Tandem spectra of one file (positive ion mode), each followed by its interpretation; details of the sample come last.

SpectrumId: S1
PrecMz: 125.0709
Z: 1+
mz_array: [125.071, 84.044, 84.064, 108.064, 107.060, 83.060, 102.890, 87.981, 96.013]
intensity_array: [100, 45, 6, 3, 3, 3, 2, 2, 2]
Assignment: The ion is C6H9N2O+. Estimated probability 1.00. Eluted at 4.4 min.
Peak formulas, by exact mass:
  m/z 83.060 C4H7N2+
  m/z 84.044 C4H6NO+
  m/z 107.060 C6H7N2+
  m/z 125.071 C6H9N2O+ (precursor)

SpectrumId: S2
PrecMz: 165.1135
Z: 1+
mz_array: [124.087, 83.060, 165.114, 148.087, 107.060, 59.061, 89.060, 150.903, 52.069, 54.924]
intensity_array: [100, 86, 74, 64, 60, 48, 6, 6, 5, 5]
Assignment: The ion is C8H13N4+. Estimated probability 1.00. Eluted at 4.4 min.
Peak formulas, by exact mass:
  m/z 59.061 C2H7N2+
  m/z 83.060 C4H7N2+
  m/z 107.060 C6H7N2+
  m/z 124.087 C6H10N3+
  m/z 148.087 C8H10N3+
  m/z 165.114 C8H13N4+ (precursor)

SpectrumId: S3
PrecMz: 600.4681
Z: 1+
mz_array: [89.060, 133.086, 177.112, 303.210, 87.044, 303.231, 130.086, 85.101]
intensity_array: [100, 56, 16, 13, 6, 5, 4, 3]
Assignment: Polidocanol, CCCCCCCCCCCCOCCOCCOCCOCCOCCOCCOCCOCCOCCO or a close isomer (C30H62O10, [M+NH4]+). Estimated probability 0.91. Eluted at 4.4 min.
Possible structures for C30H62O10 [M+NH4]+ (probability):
  Polidocanol, CCCCCCCCCCCCOCCOCCOCCOCCOCCOCCOCCOCCOCCO: 42%
  none of these: 58%
Peak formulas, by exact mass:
  m/z 87.044 C4H7O2+
  m/z 89.060 C4H9O2+
  m/z 133.086 C6H13O3+
  m/z 177.112 C8H17O4+
  m/z 303.210 C23H27+
  m/z 303.231 C20H31O2+

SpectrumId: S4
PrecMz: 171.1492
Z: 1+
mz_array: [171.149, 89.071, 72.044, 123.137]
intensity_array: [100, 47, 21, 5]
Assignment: Likely formula C9H18N2O ([M+H]+, ion C9H19N2O+). Estimated probability 0.93. Eluted at 4.5 min.
Possible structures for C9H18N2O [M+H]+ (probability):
  3-Cyclohexyl-1,1-dimethylurea, CN(C)C(=O)NC1CCCCC1: 24%
  none of these: 76%
Peak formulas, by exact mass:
  m/z 72.044 C3H6NO+
  m/z 89.071 C3H9N2O+
  m/z 171.149 C9H19N2O+ (precursor)

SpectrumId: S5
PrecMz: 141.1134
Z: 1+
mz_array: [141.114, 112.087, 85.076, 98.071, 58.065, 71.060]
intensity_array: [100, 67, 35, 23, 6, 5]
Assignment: Level 2: Methenamine | C6H12N4 | [M+H]+ | C1N2CN3CN1CN(C2)C3. Eluted at 4.5 min.
Peak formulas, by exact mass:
  m/z 58.065 C3H8N+
  m/z 71.060 C3H7N2+
  m/z 85.076 C4H9N2+
  m/z 98.071 C4H8N3+
  m/z 112.087 C5H10N3+
  m/z 141.114 C6H13N4+ (precursor)

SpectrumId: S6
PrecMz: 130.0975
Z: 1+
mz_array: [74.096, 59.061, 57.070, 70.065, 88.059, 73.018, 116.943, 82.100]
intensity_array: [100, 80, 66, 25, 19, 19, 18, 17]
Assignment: The ion is C5H12N3O+. Estimated probability 0.99. Eluted at 4.5 min.
Peak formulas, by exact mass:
  m/z 57.070 C4H9+
  m/z 59.061 C2H7N2+
  m/z 70.065 C4H8N+
  m/z 74.096 C4H12N+

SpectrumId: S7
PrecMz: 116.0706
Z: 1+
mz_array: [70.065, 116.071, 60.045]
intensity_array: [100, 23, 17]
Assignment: Likely formula C5H9NO2 ([M+H]+, ion C5H10NO2+). Estimated probability 0.97. Eluted at 4.5 min.
Possible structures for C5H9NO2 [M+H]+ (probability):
  Proline, O=C(O)C1CCCN1: 36%
  Allylglycine, C=CCC(N)C(=O)O: 4%
  none of these: 60%
Peak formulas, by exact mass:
  m/z 60.045 C2H6NO+
  m/z 70.065 C4H8N+
  m/z 116.071 C5H10NO2+ (precursor)

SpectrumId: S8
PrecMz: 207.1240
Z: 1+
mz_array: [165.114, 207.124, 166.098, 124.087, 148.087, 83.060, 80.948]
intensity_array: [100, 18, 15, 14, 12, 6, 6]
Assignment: The ion is C10H15N4O+. Estimated probability 1.00. Eluted at 4.5 min.
Peak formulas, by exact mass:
  m/z 83.060 C4H7N2+
  m/z 124.087 C6H10N3+
  m/z 148.087 C8H10N3+
  m/z 165.114 C8H13N4+
  m/z 166.098 C8H12N3O+
  m/z 207.124 C10H15N4O+ (precursor)

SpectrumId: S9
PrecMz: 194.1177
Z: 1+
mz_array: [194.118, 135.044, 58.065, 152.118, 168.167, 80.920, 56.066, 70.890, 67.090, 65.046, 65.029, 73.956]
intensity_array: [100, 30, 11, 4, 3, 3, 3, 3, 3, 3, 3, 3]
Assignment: Likely formula C11H15NO2 ([M+H]+, ion C11H16NO2+). Estimated probability 0.92. Eluted at 4.5 min.
Possible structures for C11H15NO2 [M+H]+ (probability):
  1,3-Benzodioxolylbutanamine, CCC(N)Cc1ccc2c(c1)OCO2: 12%
  none of these: 88%
Peak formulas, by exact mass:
  m/z 58.065 C3H8N+
  m/z 135.044 C8H7O2+
  m/z 194.118 C11H16NO2+ (precursor)

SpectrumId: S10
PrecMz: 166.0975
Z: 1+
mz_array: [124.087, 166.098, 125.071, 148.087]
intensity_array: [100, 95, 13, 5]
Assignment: The ion is C8H12N3O+. Estimated probability 1.00. Eluted at 4.5 min.
Peak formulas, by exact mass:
  m/z 124.087 C6H10N3+
  m/z 125.071 C6H9N2O+
  m/z 148.087 C8H10N3+
  m/z 166.098 C8H12N3O+ (precursor)

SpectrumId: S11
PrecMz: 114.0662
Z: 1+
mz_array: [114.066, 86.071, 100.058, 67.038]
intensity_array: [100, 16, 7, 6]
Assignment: Likely formula C4H7N3O ([M+H]+, ion C4H8N3O+). Estimated probability 0.98. Eluted at 4.5 min.
Possible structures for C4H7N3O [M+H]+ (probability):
  Creatinine, CN1CC(=O)NC1=N: 30%
  none of these: 70%
Peak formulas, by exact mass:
  m/z 86.071 C3H8N3+
  m/z 114.066 C4H8N3O+ (precursor)

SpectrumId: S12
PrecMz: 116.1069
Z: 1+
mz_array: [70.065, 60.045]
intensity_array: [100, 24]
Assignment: The ion is C6H14NO+. Estimated probability 1.00. Eluted at 4.6 min.
Peak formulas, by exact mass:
  m/z 60.045 C2H6NO+
  m/z 70.065 C4H8N+

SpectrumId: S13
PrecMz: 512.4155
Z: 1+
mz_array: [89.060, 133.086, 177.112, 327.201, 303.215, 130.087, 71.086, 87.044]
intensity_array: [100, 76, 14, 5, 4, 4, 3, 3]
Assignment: Likely formula C26H54O8 ([M+NH4]+, ion C26H58NO8+). Estimated probability 0.95. Eluted at 4.6 min.
Possible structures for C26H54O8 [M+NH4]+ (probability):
  Dodecylheptaglycol, CCCCCCCCCCCCOCCOCCOCCOCCOCCOCCOCCO: 30%
  none of these: 70%
Peak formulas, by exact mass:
  m/z 89.060 C4H9O2+
  m/z 133.086 C6H13O3+
  m/z 177.112 C8H17O4+
  m/z 327.201 C14H31O8+

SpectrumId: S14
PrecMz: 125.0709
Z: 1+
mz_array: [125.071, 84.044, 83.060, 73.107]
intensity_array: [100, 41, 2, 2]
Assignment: The ion is C6H9N2O+. Estimated probability 0.99. Eluted at 4.6 min.
Peak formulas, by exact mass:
  m/z 83.060 C4H7N2+
  m/z 84.044 C4H6NO+
  m/z 125.071 C6H9N2O+ (precursor)

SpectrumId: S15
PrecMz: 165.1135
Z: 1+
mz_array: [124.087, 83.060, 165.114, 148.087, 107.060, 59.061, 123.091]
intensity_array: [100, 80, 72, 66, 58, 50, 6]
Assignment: The ion is C8H13N4+. Estimated probability 1.00. Eluted at 4.6 min.
Peak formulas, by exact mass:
  m/z 59.061 C2H7N2+
  m/z 83.060 C4H7N2+
  m/z 107.060 C6H7N2+
  m/z 123.091 C7H11N2+
  m/z 124.087 C6H10N3+
  m/z 148.087 C8H10N3+
  m/z 165.114 C8H13N4+ (precursor)

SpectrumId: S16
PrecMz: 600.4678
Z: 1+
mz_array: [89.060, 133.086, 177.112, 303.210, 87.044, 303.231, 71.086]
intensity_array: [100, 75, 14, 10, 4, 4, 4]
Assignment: Polidocanol, CCCCCCCCCCCCOCCOCCOCCOCCOCCOCCOCCOCCOCCO or a close isomer (C30H62O10, [M+NH4]+). Class: Organooxygen compounds. Estimated probability 0.92. Eluted at 4.6 min.
Possible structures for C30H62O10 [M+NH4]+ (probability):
  Polidocanol, CCCCCCCCCCCCOCCOCCOCCOCCOCCOCCOCCOCCOCCO: 42%
  none of these: 58%
Peak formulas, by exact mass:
  m/z 87.044 C4H7O2+
  m/z 89.060 C4H9O2+
  m/z 133.086 C6H13O3+
  m/z 177.112 C8H17O4+
  m/z 303.210 C23H27+
  m/z 303.231 C20H31O2+

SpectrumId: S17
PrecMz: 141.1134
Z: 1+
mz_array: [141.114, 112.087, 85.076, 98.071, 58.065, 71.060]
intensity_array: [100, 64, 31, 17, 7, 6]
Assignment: Neutral formula C6H12N4 ([M+H]+); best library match Methenamine, SMILES C1N2CN3CN1CN(C2)C3. Eluted at 4.6 min.
Peak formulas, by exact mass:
  m/z 58.065 C3H8N+
  m/z 71.060 C3H7N2+
  m/z 85.076 C4H9N2+
  m/z 98.071 C4H8N3+
  m/z 112.087 C5H10N3+
  m/z 141.114 C6H13N4+ (precursor)

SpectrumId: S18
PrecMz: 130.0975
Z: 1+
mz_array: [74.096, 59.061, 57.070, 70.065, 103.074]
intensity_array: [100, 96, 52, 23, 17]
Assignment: The ion is C5H12N3O+. Estimated probability 0.99. Eluted at 4.6 min.
Peak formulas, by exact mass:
  m/z 57.070 C4H9+
  m/z 59.061 C2H7N2+
  m/z 70.065 C4H8N+
  m/z 74.096 C4H12N+

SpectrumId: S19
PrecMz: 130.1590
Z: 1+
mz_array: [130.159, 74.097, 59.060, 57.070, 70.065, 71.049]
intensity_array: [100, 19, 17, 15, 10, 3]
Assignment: The ion is C8H20N+. Estimated probability 1.00. Eluted at 4.7 min.
Peak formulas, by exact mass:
  m/z 57.070 C4H9+
  m/z 74.097 C4H12N+
  m/z 130.159 C8H20N+ (precursor)

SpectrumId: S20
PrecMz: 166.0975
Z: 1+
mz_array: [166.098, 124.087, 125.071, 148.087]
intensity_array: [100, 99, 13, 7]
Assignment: Likely formula C8H11N3O ([M+H]+, ion C8H12N3O+). Estimated probability 1.00. Eluted at 4.7 min.
Possible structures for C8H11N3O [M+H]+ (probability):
  N-(4,6-dimethylpyrimidin-2-yl)acetamide, CC(=O)Nc1nc(C)cc(C)n1: 5%
  N-(2,5-dimethylpyrimidin-4-yl)acetamide, CC(=O)Nc1nc(C)ncc1C (in silico): 5%
  none of these: 90%
Peak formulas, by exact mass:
  m/z 124.087 C6H10N3+
  m/z 125.071 C6H9N2O+
  m/z 148.087 C8H10N3+
  m/z 166.098 C8H12N3O+ (precursor)

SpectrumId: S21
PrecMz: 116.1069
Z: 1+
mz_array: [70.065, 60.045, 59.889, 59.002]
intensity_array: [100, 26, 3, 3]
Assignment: The ion is C6H14NO+. Estimated probability 1.00. Eluted at 4.7 min.
Peak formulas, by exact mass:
  m/z 60.045 C2H6NO+
  m/z 70.065 C4H8N+

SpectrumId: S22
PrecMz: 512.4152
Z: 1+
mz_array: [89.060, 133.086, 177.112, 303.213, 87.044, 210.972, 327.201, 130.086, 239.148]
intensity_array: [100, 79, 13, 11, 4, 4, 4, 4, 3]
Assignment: Likely formula C26H54O8 ([M+NH4]+, ion C26H58NO8+). Estimated probability 0.91. Eluted at 4.7 min.
Possible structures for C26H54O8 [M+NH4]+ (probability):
  Dodecylheptaglycol, CCCCCCCCCCCCOCCOCCOCCOCCOCCOCCOCCO: 16%
  CCCCCCCCCCC(C)OCCOCCOCCOCCOCCOCCOCCO (in silico): 4%
  none of these: 80%
Peak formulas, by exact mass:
  m/z 87.044 C4H7O2+
  m/z 89.060 C4H9O2+
  m/z 133.086 C6H13O3+
  m/z 177.112 C8H17O4+
  m/z 327.201 C14H31O8+

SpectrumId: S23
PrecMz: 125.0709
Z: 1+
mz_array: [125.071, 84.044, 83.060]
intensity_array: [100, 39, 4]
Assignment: The ion is C6H9N2O+. Estimated probability 1.00. Eluted at 4.7 min.
Peak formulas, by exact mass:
  m/z 83.060 C4H7N2+
  m/z 84.044 C4H6NO+
  m/z 125.071 C6H9N2O+ (precursor)

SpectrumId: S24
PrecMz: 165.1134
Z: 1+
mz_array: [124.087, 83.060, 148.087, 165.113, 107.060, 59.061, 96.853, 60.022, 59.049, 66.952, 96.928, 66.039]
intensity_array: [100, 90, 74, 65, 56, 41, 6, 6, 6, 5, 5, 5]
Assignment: The ion is C8H13N4+. Estimated probability 1.00. Eluted at 4.7 min.
Peak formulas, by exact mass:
  m/z 59.061 C2H7N2+
  m/z 83.060 C4H7N2+
  m/z 107.060 C6H7N2+
  m/z 124.087 C6H10N3+
  m/z 148.087 C8H10N3+
  m/z 165.113 C8H13N4+ (precursor)

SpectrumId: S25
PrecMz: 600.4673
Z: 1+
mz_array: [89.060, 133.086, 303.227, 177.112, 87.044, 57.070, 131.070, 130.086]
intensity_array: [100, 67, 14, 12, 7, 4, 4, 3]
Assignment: Polidocanol, CCCCCCCCCCCCOCCOCCOCCOCCOCCOCCOCCOCCOCCO or a close isomer (C30H62O10, [M+NH4]+). Estimated probability 0.96. Eluted at 4.7 min.
Possible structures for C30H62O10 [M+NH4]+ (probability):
  Polidocanol, CCCCCCCCCCCCOCCOCCOCCOCCOCCOCCOCCOCCOCCO: 43%
  none of these: 57%
Peak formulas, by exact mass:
  m/z 57.070 C4H9+
  m/z 87.044 C4H7O2+
  m/z 89.060 C4H9O2+
  m/z 131.070 C6H11O3+
  m/z 133.086 C6H13O3+
  m/z 177.112 C8H17O4+

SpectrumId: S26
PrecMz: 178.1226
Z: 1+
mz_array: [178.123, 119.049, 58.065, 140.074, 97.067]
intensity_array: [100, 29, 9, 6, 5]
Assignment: Likely formula C11H15NO ([M+H]+, ion C11H16NO+). Estimated probability 0.94. Eluted at 4.8 min.
Peak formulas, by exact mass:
  m/z 58.065 C3H8N+
  m/z 119.049 C8H7O+
  m/z 178.123 C11H16NO+ (precursor)

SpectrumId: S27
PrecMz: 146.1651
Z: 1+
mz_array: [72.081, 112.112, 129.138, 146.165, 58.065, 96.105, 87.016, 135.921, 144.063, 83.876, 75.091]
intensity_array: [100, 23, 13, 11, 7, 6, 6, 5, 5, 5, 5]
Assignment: C7H19N3, seen as [M+H]+. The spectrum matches spermidine, NCCCCNCCCN (MSI level 2). Eluted at 4.8 min.
Peak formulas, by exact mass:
  m/z 58.065 C3H8N+
  m/z 72.081 C4H10N+ (*CCCCN)
  m/z 75.091 C3H11N2+
  m/z 129.138 C7H17N2+
  m/z 146.165 C7H20N3+ (precursor)

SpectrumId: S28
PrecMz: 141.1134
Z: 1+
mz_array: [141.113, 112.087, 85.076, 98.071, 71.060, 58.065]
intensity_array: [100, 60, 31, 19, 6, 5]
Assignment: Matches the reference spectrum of Methenamine. Formula C6H12N4, ion [M+H]+, structure C1N2CN3CN1CN(C2)C3. No standard was run, so an isomer is possible. Eluted at 4.8 min.
Peak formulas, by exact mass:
  m/z 58.065 C3H8N+
  m/z 71.060 C3H7N2+
  m/z 85.076 C4H9N2+
  m/z 98.071 C4H8N3+
  m/z 112.087 C5H10N3+
  m/z 141.113 C6H13N4+ (precursor)

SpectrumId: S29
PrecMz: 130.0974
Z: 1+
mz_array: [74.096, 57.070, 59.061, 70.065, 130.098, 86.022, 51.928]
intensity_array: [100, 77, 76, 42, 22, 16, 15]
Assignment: The ion is C5H12N3O+. Estimated probability 0.99. Eluted at 4.8 min.
Peak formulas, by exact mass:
  m/z 57.070 C4H9+
  m/z 59.061 C2H7N2+
  m/z 70.065 C4H8N+
  m/z 74.096 C4H12N+
  m/z 130.098 C5H12N3O+ (precursor)

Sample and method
Organism or sample type: Komagataella phaffii
Mass spectrometer: Q Exactive HF
Preparation in this study: HILIC separation on ACQUITY UPLC BEH Amide column (2.1x100 mm, 1.7 um); A: water, 10 mM ammonium formate, 0.1% formic acid; B: 80% acetonitrile, same additives; Q Exactive HF, data-dependent MS/MS.
Method: HILIC BEH Amide, positive mode, ddMS2, Q Exactive HF
Carbon isotope: 12C (unlabelled)
Project: Komagataella phaffii metabolites BEH Amide 10mM HCOONH4 15min
Keywords: yeast, HILIC, metabolites
